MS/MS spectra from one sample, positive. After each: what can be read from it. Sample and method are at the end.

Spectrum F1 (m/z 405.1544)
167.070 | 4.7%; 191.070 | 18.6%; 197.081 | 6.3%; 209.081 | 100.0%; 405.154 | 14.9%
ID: Likely formula C21H24O8 ([M+H]+, ion C21H25O8+). (p = 0.99).
Annotated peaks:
  167.070 C9H11O3+
  191.070 C11H11O3+
  197.081 C10H13O4+
  209.081 C11H13O4+
  405.154 C21H25O8+ precursor
Possible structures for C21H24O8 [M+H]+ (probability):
  COc1c(C)c(O)c(CC2=C(O)C(C)(C)C(=O)C(C(C)=O)=C2O)c(O)c1C(C)=O 0.14
  Mallotophenone, COc1c(C)c(O)c(C(C)=O)c(O)c1Cc1c(O)c(C(C)=O)c(O)c(C)c1OC 0.12
  CC(=O)C1=C(O)C(C)(C)C(O)=C(CC2=C(O)C(C)(C)C(O)=C(C(C)=O)C2=O)C1=O 0.06
  COc1c(C)c(O)c(C(C)=O)c(O)c1CC1=C(O)C(C)(C)C(O)=C(C(C)=O)C1=O 0.03
  none of these 0.65

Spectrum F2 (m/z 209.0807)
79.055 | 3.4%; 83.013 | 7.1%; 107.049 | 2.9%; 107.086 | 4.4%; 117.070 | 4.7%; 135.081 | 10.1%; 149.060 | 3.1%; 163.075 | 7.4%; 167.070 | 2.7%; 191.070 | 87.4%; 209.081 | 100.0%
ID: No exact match. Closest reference: 1-acetyl-2,4-dimethoxybenzene, COc1ccc(C(C)=O)c(OC)c1 ([M+H]+ 181.0859), shifted by +27.9949 (+CO). So [M+H]+ of C11H12O4. The scaffold is a hypothesis.
Annotated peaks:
  107.049 C7H7O+
  135.081 C9H11O+ (loss of C2H2O3)
  149.060 C9H9O2+ (loss of C2H4O2)
  163.075 C10H11O2+ (loss of CH2O2)
  167.070 C9H11O3+ (loss of C2H2O)
  191.070 C11H11O3+ (loss of H2O)
  209.081 C11H13O4+ precursor

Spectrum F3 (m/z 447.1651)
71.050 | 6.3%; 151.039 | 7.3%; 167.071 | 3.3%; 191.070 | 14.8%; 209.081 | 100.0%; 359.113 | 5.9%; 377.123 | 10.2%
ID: Best ion formula, uncertain: C23H27O9+. Another ion of the same compound would help confirm this. (p = 0.86).
Annotated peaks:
  71.050 C4H7O+
  151.039 C8H7O3+
  191.070 C11H11O3+
  209.081 C11H13O4+
  359.113 C19H19O7+ (loss of C4H8O2)
  377.123 C19H21O8+ (loss of C4H6O)

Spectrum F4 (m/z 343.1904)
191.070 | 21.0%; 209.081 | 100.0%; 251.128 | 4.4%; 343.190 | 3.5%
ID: Composition C21H27O4+; not identified further. (p = 0.97).
Annotated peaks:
  191.070 C11H11O3+
  209.081 C11H13O4+
  251.128 C14H19O4+ (loss of C7H8)
  343.190 C21H27O4+ precursor

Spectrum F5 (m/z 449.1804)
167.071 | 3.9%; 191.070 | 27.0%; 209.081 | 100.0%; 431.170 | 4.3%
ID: Composition C23H29O9+; not identified further. (p = 0.98).
Annotated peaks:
  191.070 C11H11O3+
  209.081 C11H13O4+
  431.170 C23H27O8+ (loss of H2O)

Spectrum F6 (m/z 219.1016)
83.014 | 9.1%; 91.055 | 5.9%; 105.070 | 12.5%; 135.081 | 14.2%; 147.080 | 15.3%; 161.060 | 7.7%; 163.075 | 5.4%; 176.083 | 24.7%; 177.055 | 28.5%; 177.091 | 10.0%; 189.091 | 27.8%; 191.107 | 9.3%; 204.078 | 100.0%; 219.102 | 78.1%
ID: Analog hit: 5,7-Dimethoxy-4-methylcoumarin | COc1cc(OC)c2c(C)cc(=O)oc2c1 | [M+H]+ | delta -1.9793 | +CH2 -O. Ion C13H15O3+, neutral C13H14O3. The link is tentative.
Annotated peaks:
  91.055 C7H7+
  105.070 C8H9+
  135.081 C9H11O+ (loss of C4H4O2)
  147.080 C10H11O+ (loss of C3H4O2)
  161.060 C10H9O2+ (loss of C3H6O)
  176.083 C11H12O2+•
  177.055 C10H9O3+ (loss of C3H6)
  177.091 C11H13O2+ (loss of C2H2O)
  191.107 C12H15O2+ (loss of CO)
  204.078 C12H12O3+•
  219.102 C13H15O3+ precursor

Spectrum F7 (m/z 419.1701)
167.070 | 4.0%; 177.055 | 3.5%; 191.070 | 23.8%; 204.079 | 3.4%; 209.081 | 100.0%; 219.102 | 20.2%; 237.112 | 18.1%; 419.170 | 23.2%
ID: Likely formula C22H26O8 ([M+H]+, ion C22H27O8+). (p = 0.71).
Annotated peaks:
  167.070 C9H11O3+
  191.070 C11H11O3+
  209.081 C11H13O4+
  219.102 C13H15O3+
  237.112 C13H17O4+
  419.170 C22H27O8+ precursor

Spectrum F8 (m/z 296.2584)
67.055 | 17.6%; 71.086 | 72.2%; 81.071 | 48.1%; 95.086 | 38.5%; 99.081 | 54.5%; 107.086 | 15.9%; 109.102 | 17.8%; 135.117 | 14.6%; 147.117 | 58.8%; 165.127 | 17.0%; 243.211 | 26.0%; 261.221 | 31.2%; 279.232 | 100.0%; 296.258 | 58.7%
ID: Composition C18H34NO2+; not identified further. (p = 0.99).
Annotated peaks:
  67.055 C5H7+
  71.086 C5H11+
  81.071 C6H9+
  95.086 C7H11+
  99.081 C6H11O+
  107.086 C8H11+
  109.102 C8H13+
  135.117 C10H15+
  147.117 C11H15+
  165.127 C11H17O+
  243.211 C18H27+ (loss of 2 H2O + NH3)
  261.221 C18H29O+ (loss of H2O + NH3)
  279.232 C18H31O2+ (loss of NH3)
  296.258 C18H34NO2+ precursor

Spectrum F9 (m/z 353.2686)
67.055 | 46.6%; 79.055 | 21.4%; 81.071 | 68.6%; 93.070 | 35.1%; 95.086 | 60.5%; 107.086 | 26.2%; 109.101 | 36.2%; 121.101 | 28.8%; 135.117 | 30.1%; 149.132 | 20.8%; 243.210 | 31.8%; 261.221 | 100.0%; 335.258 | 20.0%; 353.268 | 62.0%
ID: Composition C21H37O4+; not identified further. Class: Fatty Acyls. (p = 1.00).
Annotated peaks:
  67.055 C5H7+
  79.055 C6H7+
  81.071 C6H9+
  93.070 C7H9+
  95.086 C7H11+
  107.086 C8H11+
  109.101 C8H13+
  121.101 C9H13+
  135.117 C10H15+
  149.132 C11H17+
  243.210 C18H27+
  261.221 C18H29O+ (loss of C3H8O3)
  335.258 C21H35O3+ (loss of H2O)
  353.268 C21H37O4+ precursor

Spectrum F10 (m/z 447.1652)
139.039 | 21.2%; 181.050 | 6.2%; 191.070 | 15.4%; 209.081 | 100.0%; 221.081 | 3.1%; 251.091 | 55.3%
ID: Composition C23H27O9+; not identified further. (p = 0.96).
Annotated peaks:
  139.039 C7H7O3+
  181.050 C9H9O4+
  191.070 C11H11O3+
  209.081 C11H13O4+
  251.091 C13H15O5+

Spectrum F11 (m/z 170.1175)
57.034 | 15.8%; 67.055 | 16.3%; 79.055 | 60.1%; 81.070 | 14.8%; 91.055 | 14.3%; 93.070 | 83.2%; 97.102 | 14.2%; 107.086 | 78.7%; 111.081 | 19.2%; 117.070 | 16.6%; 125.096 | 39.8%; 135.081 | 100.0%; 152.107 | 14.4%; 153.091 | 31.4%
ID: Composition C9H16NO2+; not identified further. (p = 1.00).
Annotated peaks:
  57.034 C3H5O+
  67.055 C5H7+
  79.055 C6H7+ (loss of C3H9NO2)
  81.070 C6H9+ (loss of C3H7NO2)
  91.055 C7H7+ (loss of C2H9NO2)
  93.070 C7H9+ (loss of C2H7NO2)
  97.102 C7H13+ (loss of C2H3NO2)
  107.086 C8H11+ (loss of CH5NO2)
  111.081 C7H11O+ (loss of C2H5NO)
  117.070 C9H9+ (loss of 2 H2O + NH3)
  125.096 C8H13O+ (loss of CH3NO)
  135.081 C9H11O+ (loss of H2O + NH3)
  152.107 C9H14NO+ (loss of H2O)
  153.091 C9H13O2+ (loss of NH3)

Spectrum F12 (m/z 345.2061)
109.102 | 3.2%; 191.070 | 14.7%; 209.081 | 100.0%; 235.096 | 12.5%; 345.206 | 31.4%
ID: Composition C21H29O4+; not identified further. (p = 0.99).
Annotated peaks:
  191.070 C11H11O3+
  209.081 C11H13O4+
  235.096 C13H15O4+
  345.206 C21H29O4+ precursor
